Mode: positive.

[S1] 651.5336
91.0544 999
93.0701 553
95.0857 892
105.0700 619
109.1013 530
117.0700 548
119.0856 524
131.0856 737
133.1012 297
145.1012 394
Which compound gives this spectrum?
Ion C43H71O4+, likely [M+H-H2O]+ of C43H72O5; structure open. Likely class: Glycerolipids. Estimated probability 0.95. Elutes at 2785 s.
Peak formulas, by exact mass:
91.0544 = C7H7+
93.0701 = C7H9+
95.0857 = C7H11+
105.0700 = C8H9+
109.1013 = C8H13+
117.0700 = C9H9+
119.0856 = C9H11+
131.0856 = C10H11+
133.1012 = C10H13+
145.1012 = C11H13+

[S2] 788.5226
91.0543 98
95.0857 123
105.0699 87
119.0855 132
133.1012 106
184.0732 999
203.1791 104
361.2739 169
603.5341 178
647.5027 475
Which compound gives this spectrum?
The ion is C45H75NO8P+. Likely class: Glycerophospholipids. Estimated probability 1.00. Elutes at 2930 s.
Peak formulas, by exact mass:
91.0543 = C7H7+
95.0857 = C7H11+
105.0699 = C8H9+
119.0855 = C9H11+
133.1012 = C10H13+
184.0732 = C5H15NO4P+
203.1791 = C15H23+
361.2739 = C23H37O3+
603.5341 = C39H71O4+
647.5027 = C43H67O4+

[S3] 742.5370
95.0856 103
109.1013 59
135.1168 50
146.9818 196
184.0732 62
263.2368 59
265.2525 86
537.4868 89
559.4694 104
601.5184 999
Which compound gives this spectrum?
The ion is C41H77NO8P+. Likely class: Glycerophospholipids. Estimated probability 1.00. Elutes at 3185 s.
Peak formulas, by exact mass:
95.0856 = C7H11+
109.1013 = C8H13+
135.1168 = C10H15+
184.0732 = C5H15NO4P+
263.2368 = C18H31O+
265.2525 = C18H33O+
537.4868 = C34H65O4+
601.5184 = C39H69O4+

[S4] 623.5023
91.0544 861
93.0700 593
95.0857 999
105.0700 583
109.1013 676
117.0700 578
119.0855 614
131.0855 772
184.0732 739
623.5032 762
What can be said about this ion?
Precursor ion composition C41H67O4+; no structure assigned. Elutes at 3076 s.
Peak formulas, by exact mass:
91.0544 = C7H7+
93.0700 = C7H9+
95.0857 = C7H11+
105.0700 = C8H9+
109.1013 = C8H13+
117.0700 = C9H9+
119.0855 = C9H11+
131.0855 = C10H11+
184.0732 = C9H12O4+•
623.5032 = C41H67O4+ precursor

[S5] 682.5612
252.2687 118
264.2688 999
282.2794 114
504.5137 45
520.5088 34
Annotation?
Ion C40H76NO7+, likely [M+H-H2O]+ of C40H77NO8; structure open. Likely class: Sphingolipids. Estimated probability 0.99. Elutes at 3034 s.
Peak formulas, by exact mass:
252.2687 = C17H34N+
264.2688 = C18H34N+
282.2794 = C18H36NO+
504.5137 = C34H66NO+

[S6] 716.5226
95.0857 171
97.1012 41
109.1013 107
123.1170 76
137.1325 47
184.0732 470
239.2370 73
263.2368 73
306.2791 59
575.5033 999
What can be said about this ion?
The ion is C39H75NO8P+. Likely class: Glycerophospholipids. Estimated probability 1.00. Elutes at 3201 s.
Peak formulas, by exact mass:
95.0857 = C7H11+
97.1012 = C7H13+
109.1013 = C8H13+
123.1170 = C9H15+
137.1325 = C10H17+
184.0732 = C5H15NO4P+
239.2370 = C16H31O+
263.2368 = C18H31O+
306.2791 = C20H36NO+
575.5033 = C37H67O4+

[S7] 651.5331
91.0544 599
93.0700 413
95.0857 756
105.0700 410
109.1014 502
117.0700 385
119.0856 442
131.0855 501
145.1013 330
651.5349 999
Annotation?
Ion C43H71O4+, likely [M+H-H2O]+ of C43H72O5; structure open. Likely class: Glycerolipids. Estimated probability 0.95. Elutes at 2909 s.
Peak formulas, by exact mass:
91.0544 = C7H7+
93.0700 = C7H9+
95.0857 = C7H11+
105.0700 = C8H9+
109.1014 = C8H13+
117.0700 = C9H9+
119.0856 = C9H11+
131.0855 = C10H11+
145.1013 = C11H13+
651.5349 = C43H71O4+ precursor

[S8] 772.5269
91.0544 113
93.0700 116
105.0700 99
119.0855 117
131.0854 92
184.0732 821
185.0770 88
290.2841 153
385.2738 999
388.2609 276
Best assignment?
The ion is C45H75NO7P+. Likely class: Glycerophospholipids. Estimated probability 0.99. Elutes at 3051 s.
Peak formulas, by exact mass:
91.0544 = C7H7+
93.0700 = C7H9+
105.0700 = C8H9+
119.0855 = C9H11+
131.0854 = C10H11+
184.0732 = C5H15NO4P+
290.2841 = C20H36N+
385.2738 = C25H37O3+
388.2609 = C20H39NO4P+

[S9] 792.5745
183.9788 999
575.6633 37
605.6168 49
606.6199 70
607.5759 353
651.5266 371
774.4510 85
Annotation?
Lipid PS 36:0 (C42H82NO10P, [M+H]+); chains and positions are not fixed. Estimated probability 1.00. Elutes at 2928 s.
Peak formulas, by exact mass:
606.6199 = C40H80NO2+

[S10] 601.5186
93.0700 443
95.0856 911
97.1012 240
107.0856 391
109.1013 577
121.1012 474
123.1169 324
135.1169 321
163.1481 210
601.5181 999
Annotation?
Ion C39H69O4+, likely [M+H-H2O]+ of C39H70O5; structure open. Likely class: Glycerolipids. Estimated probability 0.96. Elutes at 2705 s.
Peak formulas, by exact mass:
93.0700 = C7H9+
95.0856 = C7H11+
97.1012 = C7H13+
107.0856 = C8H11+
109.1013 = C8H13+
121.1012 = C9H13+
123.1169 = C9H15+
135.1169 = C10H15+
163.1481 = C12H19+
601.5181 = C39H69O4+ precursor

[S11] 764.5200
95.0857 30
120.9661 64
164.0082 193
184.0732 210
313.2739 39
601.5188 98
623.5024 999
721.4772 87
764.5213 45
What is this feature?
The ion is C41H76NNaO8P+. Likely class: Glycerophospholipids. Estimated probability 0.98. Elutes at 3187 s.
Peak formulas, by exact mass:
164.0082 = C2H8NNaO4P+
721.4772 = C39H71NaO8P+ (loss of C2H5N)
764.5213 = C41H76NNaO8P+ precursor

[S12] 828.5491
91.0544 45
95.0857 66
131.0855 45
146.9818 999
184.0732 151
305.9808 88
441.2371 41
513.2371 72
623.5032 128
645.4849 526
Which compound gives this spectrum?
Lipid PC 38:6 (C46H80NO8P, [M+Na]+); chains and positions are not fixed. Estimated probability 0.92. Elutes at 3035 s.
Peak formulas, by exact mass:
91.0544 = C7H7+
95.0857 = C7H11+
131.0855 = C10H11+
146.9818 = C2H5NaO4P+
441.2371 = C21H39NaO6P+
513.2371 = C27H39NaO6P+

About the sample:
Organism or sample type: Mus musculus
Instrument: LTQ Orbitrap Velos
Study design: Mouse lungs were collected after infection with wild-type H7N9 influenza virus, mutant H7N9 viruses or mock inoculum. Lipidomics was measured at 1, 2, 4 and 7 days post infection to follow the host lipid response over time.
Run details: time: 4 days; material: lung; method: lipidomics LC-MS/MS positive mode, LTQ Orbitrap Velos
Title: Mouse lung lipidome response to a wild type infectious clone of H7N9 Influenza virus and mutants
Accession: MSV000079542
